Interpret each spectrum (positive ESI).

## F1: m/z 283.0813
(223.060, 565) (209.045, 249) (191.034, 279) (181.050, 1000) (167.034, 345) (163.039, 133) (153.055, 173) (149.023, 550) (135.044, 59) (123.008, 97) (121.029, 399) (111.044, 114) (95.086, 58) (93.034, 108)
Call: Ion formula C13H15O7+; adduct and structure open. (p = 1.00). Collision energy 27.5.
Peak formulas, by exact mass: 223.060 C11H11O5+ (C2H4O2 lost); 209.045 C10H9O5+ (C3H6O2 lost); 191.034 C10H7O4+ (C3H8O3 lost); 181.050 C9H9O4+ (C4H6O3 lost); 167.034 C8H7O4+ (C5H8O3 lost); 163.039 C9H7O3+ (C4H8O4 lost); 153.055 C8H9O3+ (C5H6O4 lost); 149.023 C8H5O3+ (C5H10O4 lost); 135.044 C8H7O2+ (C5H8O5 lost); 121.029 C7H5O2+ (C6H10O5 lost); 111.044 C6H7O2+ (C7H8O5 lost); 95.086 C7H11+ (C6H4O7 lost); 93.034 C6H5O+ (C7H10O6 lost)

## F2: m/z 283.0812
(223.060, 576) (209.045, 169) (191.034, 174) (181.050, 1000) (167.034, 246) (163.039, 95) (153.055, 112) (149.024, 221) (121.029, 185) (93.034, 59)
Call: Ion formula C13H15O7+; adduct and structure open. (p = 1.00). Collision energy 27.5.
Peak formulas, by exact mass: 223.060 C11H11O5+ (C2H4O2 lost); 209.045 C10H9O5+ (C3H6O2 lost); 191.034 C10H7O4+ (C3H8O3 lost); 181.050 C9H9O4+ (C4H6O3 lost); 167.034 C8H7O4+ (C5H8O3 lost); 163.039 C9H7O3+ (C4H8O4 lost); 153.055 C8H9O3+ (C5H6O4 lost); 149.024 C8H5O3+ (C5H10O4 lost); 121.029 C7H5O2+ (C6H10O5 lost); 93.034 C6H5O+ (C7H10O6 lost)

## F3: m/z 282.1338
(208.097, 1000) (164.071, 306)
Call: Best ion formula, uncertain: C14H20NO5+. (p = 0.73). Collision energy 27.5.
Peak formulas, by exact mass: 208.097 C11H14NO3+ (C3H6O2 lost); 164.071 C9H10NO2+ (C5H10O3 lost)

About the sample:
Species named by the depositors: Osmanthus fragrans
MS platform: Q Exactive
Data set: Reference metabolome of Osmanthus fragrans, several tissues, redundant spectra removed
